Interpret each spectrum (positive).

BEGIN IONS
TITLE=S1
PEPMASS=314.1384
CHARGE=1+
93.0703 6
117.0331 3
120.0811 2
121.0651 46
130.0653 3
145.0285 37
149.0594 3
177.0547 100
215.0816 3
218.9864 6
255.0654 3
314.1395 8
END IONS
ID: [M+H]+ of feruloyltyramine (C18H19NO4); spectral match. COc1cc(C=CC(=O)NCCc2ccc(O)cc2)ccc1O. Retention time: 162 s.
Peak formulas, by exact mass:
314.1395 C18H20NO4+ precursor
177.0547 C10H9O3+ feruloyl acylium
149.0594 C9H9O2+ (C9H11NO2 lost)
145.0285 C9H5O2+ (C9H15NO2 lost)
121.0651 C8H9O+ (C10H11NO3 lost)
117.0331 C8H5O+ (C10H15NO3 lost)
93.0703 C7H9+

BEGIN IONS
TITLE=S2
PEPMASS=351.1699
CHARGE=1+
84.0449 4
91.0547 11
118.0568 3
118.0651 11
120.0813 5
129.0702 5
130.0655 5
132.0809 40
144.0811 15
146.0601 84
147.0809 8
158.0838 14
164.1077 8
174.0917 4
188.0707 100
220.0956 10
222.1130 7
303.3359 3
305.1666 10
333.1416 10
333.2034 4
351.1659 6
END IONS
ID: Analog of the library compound (O=C(O)C(Cc1c[nH]c2ccccc12)Nc1ccc(O)cc1); mass difference +54.0470, +C4H6. Formula C21H22N2O3, [M+H]+. The link is tentative. Retention time: 162 s.
Peak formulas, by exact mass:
188.0707 C11H10NO2+ (C10H13NO lost)
174.0917 C11H12NO+ (C10H11NO2 lost)
146.0601 C9H8NO+
144.0811 C10H10N+
132.0809 C9H10N+
118.0651 C8H8N+

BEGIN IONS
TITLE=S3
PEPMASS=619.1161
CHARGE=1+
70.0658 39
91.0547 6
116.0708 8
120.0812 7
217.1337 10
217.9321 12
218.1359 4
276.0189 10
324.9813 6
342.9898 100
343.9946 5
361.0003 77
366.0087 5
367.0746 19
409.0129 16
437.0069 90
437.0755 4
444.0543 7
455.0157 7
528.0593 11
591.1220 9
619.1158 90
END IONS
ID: Level 4: C23H24BrFN10O5 | [M+H]+. Retention time: 167 s.
Peak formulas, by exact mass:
619.1158 C23H25BrFN10O5+ precursor
591.1220 C22H25BrFN10O4+ (CO lost)
528.0593 C23H14BrFN10+•
342.9898 C8H8BrN8O3+
276.0189 C5H15BrN3O5+
217.1337 C13H17N2O+
120.0812 C8H10N+
116.0708 C5H10NO2+
70.0658 C4H8N+

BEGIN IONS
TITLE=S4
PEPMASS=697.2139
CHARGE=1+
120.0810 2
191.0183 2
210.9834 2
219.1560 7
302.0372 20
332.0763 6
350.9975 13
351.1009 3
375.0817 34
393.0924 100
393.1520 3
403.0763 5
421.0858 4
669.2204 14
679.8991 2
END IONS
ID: C23H40F2N4O16P+ fits the precursor and fragments; [M+H]+ of C23H39F2N4O16P. Structure not assigned. Retention time: 168 s.
Peak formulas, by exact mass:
669.2204 C22H40F2N4O15P+ (CO lost)
219.1560 C12H21F2O+

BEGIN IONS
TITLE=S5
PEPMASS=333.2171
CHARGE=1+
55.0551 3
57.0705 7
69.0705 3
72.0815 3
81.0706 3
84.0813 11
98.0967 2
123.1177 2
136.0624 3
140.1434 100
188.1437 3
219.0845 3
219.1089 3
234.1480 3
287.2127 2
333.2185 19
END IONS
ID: Ion C19H29N2O3+, likely [M+H]+ of C19H28N2O3; structure open. Retention time: 179 s.
Peak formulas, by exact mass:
333.2185 C19H29N2O3+ precursor
140.1434 C9H18N+ (C10H11NO3 lost)
84.0813 C5H10N+
57.0705 C4H9+

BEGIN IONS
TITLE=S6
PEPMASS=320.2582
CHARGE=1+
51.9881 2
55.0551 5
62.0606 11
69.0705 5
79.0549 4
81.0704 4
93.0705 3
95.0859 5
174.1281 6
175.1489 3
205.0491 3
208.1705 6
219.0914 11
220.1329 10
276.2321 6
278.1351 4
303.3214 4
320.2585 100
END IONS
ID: Fragments are those of a N-acylethanolamine. Mass fits NAE 18:4, C20H33NO2, as [M+H]+. Retention time: 179 s.
Peak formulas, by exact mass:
320.2585 C20H34NO2+ precursor
276.2321 C18H30NO+ (C2H4O lost)
220.1329 C13H18NO2+ (C7H16 lost)
208.1705 C13H22NO+ (C7H12O lost)
175.1489 C13H19+ (C7H15NO2 lost)
174.1281 C12H16N+ (C8H18O2 lost)
95.0859 C7H11+
93.0705 C7H9+
81.0704 C6H9+
79.0549 C6H7+
69.0705 C5H9+
62.0606 C2H8NO+
55.0551 C4H7+

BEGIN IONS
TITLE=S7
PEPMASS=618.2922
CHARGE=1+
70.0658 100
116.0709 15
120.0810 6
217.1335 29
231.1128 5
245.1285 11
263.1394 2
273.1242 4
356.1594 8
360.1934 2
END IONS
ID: Ion C33H40N5O7+, likely [M+H]+ of C33H39N5O7; structure open. Retention time: 181 s.
Chance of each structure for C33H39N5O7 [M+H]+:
O=C1CCC(C(=O)NC(Cc2ccccc2)C(=O)N2CCCC2C(=O)NC(Cc2ccccc2)C(=O)N2CCCC2C(=O)O)N1 (in silico), p=12%
CC(O)C(=O)NC(Cc1c[nH]c2ccccc12)C(=O)N1CCCC1C(=O)NC(Cc1ccccc1)C(=O)N1CCCC1C(=O)O (in silico), p=8%
none of these, p=80%
Peak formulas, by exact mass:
245.1285 C14H17N2O2+
231.1128 C13H15N2O2+
217.1335 C13H17N2O+
120.0810 C8H10N+
116.0709 C5H10NO2+
70.0658 C4H8N+

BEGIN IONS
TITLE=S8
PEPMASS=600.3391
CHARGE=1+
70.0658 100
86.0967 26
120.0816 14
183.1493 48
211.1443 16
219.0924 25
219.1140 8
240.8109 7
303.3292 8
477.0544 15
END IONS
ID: Ion C31H46N5O7+, likely [M+H]+ of C31H45N5O7; structure open. Retention time: 185 s.
Peak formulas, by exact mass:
219.1140 C12H15N2O2+
219.0924 C15H11N2+
211.1443 C11H19N2O2+
183.1493 C10H19N2O+
120.0816 C8H10N+
86.0967 C5H12N+
70.0658 C4H8N+

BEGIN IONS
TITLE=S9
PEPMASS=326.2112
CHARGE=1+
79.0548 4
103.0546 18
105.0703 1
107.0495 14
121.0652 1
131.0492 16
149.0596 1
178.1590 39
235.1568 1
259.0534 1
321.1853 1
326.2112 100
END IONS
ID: The ion is C21H28NO2+. Likely class: Phenylpropanoic acids. Retention time: 188 s.
Peak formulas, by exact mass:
326.2112 C21H28NO2+ precursor
178.1590 C12H20N+ (C9H8O2 lost)
131.0492 C9H7O+ (C12H21NO lost)
107.0495 C7H7O+
103.0546 C8H7+
79.0548 C6H7+

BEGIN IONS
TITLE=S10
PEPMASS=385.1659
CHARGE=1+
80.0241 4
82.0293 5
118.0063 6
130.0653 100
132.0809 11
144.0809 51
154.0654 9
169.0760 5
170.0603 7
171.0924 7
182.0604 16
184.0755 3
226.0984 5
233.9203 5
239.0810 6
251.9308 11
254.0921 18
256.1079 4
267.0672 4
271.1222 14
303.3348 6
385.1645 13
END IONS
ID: Ion C23H21N4O2+, likely [M+H]+ of C23H20N4O2; structure open. Retention time: 189 s.
Chance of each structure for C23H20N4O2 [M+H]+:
O=C1NC(Cc2c[nH]c3ccccc23)C(=O)N2Cc3[nH]c4ccccc4c3CC12, p=43%
O=C1NC(Cc2cc3ccccc3[nH]2)C(=O)N2Cc3[nH]c4ccccc4c3CC12, p=10%
none of these, p=47%
Peak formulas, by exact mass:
385.1645 C23H21N4O2+ precursor
256.1079 C14H14N3O2+ (C9H7N lost)
254.0921 C14H12N3O2+ (C9H9N lost)
226.0984 C13H12N3O+ (C10H9NO lost)
182.0604 C12H8NO+
171.0924 C11H11N2+
170.0603 C11H8NO+
169.0760 C11H9N2+
154.0654 C11H8N+
144.0809 C10H10N+
132.0809 C9H10N+
130.0653 C9H8N+
82.0293 C4H4NO+

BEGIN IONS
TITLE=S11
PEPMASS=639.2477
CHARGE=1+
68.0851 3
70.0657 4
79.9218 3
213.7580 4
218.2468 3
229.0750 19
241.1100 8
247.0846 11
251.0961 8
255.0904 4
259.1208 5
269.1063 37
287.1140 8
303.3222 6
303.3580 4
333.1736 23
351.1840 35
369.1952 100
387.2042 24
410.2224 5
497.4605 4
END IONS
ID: Not annotated. Retention time: 191 s.

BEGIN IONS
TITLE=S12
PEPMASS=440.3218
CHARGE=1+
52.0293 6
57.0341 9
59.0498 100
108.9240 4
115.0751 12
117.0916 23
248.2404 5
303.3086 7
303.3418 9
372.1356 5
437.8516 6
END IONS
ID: Ion C21H46NO8+, likely [M+NH4]+ of C21H42O8; structure open. Retention time: 192 s.
Chance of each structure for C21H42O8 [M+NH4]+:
CC(O)COC(C)COC(C)COC(C)COC(C)COC(C)COCC1CO1 (in silico), p=10%
CC(=O)COC(C)COC(C)COC(C)COC(C)COC(C)COC(C)CO (in silico), p=3%
none of these, p=87%
Peak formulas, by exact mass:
117.0916 C6H13O2+
115.0751 C6H11O2+
59.0498 C3H7O+
57.0341 C3H5O+

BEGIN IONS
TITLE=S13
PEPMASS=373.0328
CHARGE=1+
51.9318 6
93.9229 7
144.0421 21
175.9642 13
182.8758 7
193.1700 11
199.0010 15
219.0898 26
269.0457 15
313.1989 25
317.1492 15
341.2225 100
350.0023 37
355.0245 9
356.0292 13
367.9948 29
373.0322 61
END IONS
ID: Unknown. Retention time: 194 s.

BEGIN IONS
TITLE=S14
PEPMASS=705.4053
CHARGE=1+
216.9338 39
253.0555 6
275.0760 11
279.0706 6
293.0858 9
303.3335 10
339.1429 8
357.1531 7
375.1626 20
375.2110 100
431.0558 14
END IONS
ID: No confident match or formula. Retention time: 198 s.

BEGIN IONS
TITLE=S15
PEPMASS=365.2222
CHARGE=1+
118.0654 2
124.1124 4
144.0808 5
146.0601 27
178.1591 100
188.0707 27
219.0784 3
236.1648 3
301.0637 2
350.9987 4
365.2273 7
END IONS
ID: The ion is C23H29N2O2+. Retention time: 198 s.
Peak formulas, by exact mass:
365.2273 C23H29N2O2+ precursor
188.0707 C11H10NO2+ (C12H19N lost)
178.1591 C12H20N+ (C11H9NO2 lost)
146.0601 C9H8NO+
144.0808 C10H10N+
124.1124 C8H14N+

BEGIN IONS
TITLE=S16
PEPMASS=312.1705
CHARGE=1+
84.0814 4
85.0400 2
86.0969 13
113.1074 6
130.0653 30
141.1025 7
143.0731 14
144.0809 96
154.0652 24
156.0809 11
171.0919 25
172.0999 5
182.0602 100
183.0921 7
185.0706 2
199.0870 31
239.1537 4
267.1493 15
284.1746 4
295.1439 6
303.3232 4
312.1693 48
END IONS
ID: The ion is C18H22N3O2+. Retention time: 207 s.
Peak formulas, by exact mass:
312.1693 C18H22N3O2+ precursor
295.1439 C18H19N2O2+ (NH3 lost)
267.1493 C17H19N2O+ (CH3NO lost)
199.0870 C12H11N2O+ (C6H11NO lost)
183.0921 C12H11N2+ (C6H11NO2 lost)
182.0602 C12H8NO+ (C6H14N2O lost)
171.0919 C11H11N2+ (C7H11NO2 lost)
156.0809 C11H10N+ (C7H12N2O2 lost)
154.0652 C11H8N+ (C7H14N2O2 lost)
144.0809 C10H10N+ (C8H12N2O2 lost)
143.0731 C10H9N+•
141.1025 C7H13N2O+ (C11H9NO lost)
130.0653 C9H8N+ (C9H14N2O2 lost)
113.1074 C6H13N2+ (C12H9NO2 lost)
86.0969 C5H12N+

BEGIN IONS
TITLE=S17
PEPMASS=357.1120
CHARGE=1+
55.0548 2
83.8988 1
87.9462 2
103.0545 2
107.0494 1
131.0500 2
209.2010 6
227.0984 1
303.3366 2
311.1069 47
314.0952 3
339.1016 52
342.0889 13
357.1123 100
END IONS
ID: The ion is best explained as C23H17O4+. Retention time: 210 s.
Peak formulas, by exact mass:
357.1123 C23H17O4+ precursor
342.0889 C22H14O4+•
339.1016 C23H15O3+ (H2O lost)
311.1069 C22H15O2+ (CH2O2 lost)
103.0545 C8H7+

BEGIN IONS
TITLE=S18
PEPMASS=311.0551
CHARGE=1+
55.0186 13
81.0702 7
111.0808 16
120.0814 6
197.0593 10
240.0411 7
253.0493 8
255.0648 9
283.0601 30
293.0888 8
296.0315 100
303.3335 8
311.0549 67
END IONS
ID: Ion C17H11O6+, likely [M+H]+ of C17H10O6; structure open. Retention time: 212 s.
Chance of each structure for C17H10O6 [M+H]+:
COc1cccc2c1c(O)c1c3c(cc4c(c32)OCO4)C(=O)O1, p=10%
none of these, p=90%
Peak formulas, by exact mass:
311.0549 C17H11O6+ precursor
283.0601 C16H11O5+ (CO lost)
253.0493 C15H9O4+ (C2H2O2 lost)
197.0593 C13H9O2+ (C4H2O4 lost)
55.0186 C3H3O+

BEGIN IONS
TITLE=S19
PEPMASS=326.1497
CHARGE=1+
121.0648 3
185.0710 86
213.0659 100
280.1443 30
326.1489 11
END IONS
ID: Ion C18H20N3O3+, likely [M+H]+ of C18H19N3O3; structure open. Retention time: 220 s.
Chance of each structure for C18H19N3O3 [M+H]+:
CC(C)CC(NC(=O)c1cc2c(cn1)[nH]c1ccccc12)C(=O)O, p=22%
CCC(C)C(NC(=O)c1cc2c(cn1)[nH]c1ccccc12)C(=O)O, p=18%
none of these, p=60%
Peak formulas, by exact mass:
326.1489 C18H20N3O3+ precursor
280.1443 C17H18N3O+ (CH2O2 lost)
213.0659 C12H9N2O2+ (C6H11NO lost)
185.0710 C11H9N2O+ (C7H11NO2 lost)

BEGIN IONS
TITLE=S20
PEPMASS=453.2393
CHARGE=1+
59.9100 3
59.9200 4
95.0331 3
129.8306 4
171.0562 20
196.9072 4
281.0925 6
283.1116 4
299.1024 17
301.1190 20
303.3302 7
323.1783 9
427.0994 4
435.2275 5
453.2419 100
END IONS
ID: No annotation. Retention time: 222 s.

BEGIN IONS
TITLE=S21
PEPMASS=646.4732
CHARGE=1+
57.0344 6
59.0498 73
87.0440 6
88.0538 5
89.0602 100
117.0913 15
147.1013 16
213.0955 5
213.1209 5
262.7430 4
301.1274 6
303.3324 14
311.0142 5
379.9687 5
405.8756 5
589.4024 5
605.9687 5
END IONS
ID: Ion C31H68NO12+, likely [M+NH4]+ of C31H64O12; structure open. Retention time: 227 s.
Peak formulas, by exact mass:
147.1013 C7H15O3+
117.0913 C6H13O2+
89.0602 C4H9O2+
87.0440 C4H7O2+
59.0498 C3H7O+
57.0344 C3H5O+

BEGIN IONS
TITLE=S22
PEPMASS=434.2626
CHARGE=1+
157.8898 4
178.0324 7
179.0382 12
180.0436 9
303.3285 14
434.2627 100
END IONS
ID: Not annotated. Retention time: 232 s.

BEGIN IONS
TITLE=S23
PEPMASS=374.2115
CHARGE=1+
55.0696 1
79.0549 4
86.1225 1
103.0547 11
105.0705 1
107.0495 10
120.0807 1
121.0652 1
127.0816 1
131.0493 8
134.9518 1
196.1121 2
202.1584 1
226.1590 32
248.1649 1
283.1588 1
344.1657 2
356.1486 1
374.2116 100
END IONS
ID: The ion is C25H28NO2+. Retention time: 233 s.
Peak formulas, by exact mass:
374.2116 C25H28NO2+ precursor
344.1657 C23H22NO2+ (C2H6 lost)
226.1590 C16H20N+ (C9H8O2 lost)
196.1121 C14H14N+ (C11H14O2 lost)
131.0493 C9H7O+
120.0807 C8H10N+
107.0495 C7H7O+
103.0547 C8H7+
79.0549 C6H7+

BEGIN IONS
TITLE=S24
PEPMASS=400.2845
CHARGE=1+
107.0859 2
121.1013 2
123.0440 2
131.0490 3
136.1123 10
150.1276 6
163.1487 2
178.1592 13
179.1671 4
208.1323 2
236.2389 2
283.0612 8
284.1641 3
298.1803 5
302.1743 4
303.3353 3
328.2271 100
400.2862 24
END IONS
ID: The ion is C25H38NO3+. Retention time: 237 s.
Peak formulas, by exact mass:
400.2862 C25H38NO3+ precursor
328.2271 C21H30NO2+ (C4H8O lost)
298.1803 C19H24NO2+ (C6H14O lost)
178.1592 C12H20N+
150.1276 C10H16N+
136.1123 C9H14N+

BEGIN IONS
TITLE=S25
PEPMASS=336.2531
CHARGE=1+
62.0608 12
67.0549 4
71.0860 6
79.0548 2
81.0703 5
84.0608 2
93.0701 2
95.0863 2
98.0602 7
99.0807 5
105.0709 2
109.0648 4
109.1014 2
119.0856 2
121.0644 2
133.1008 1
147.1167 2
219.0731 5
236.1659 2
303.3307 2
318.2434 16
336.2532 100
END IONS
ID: The ion is C20H34NO3+. Retention time: 237 s.
Peak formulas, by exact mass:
336.2532 C20H34NO3+ precursor
318.2434 C20H32NO2+ (H2O lost)
236.1659 C14H22NO2+ (C6H12O lost)
147.1167 C11H15+ (C9H19NO3 lost)
133.1008 C10H13+
121.0644 C8H9O+
119.0856 C9H11+
109.1014 C8H13+
109.0648 C7H9O+
105.0709 C8H9+
99.0807 C6H11O+
98.0602 C5H8NO+
95.0863 C7H11+
93.0701 C7H9+
81.0703 C6H9+
79.0548 C6H7+
71.0860 C5H11+
67.0549 C5H7+
62.0608 C2H8NO+

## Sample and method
Species named by the depositors: Staphylococcus
Acquired on: Q Exactive HF
Study design: Butanol-extracted peptides from bacterial culture supernatants of Staphylococcus were analysed by non-targeted LC-MS/MS. The design includes heterologous expression of an antimicrobial peptide gene cluster and knockouts of individual cluster genes, plus cultures in different media.
Preparation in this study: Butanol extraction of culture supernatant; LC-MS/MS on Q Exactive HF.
Project: Staphylococcus epidermidis antimicrobial peptides and heterologous BGC knockout
MassIVE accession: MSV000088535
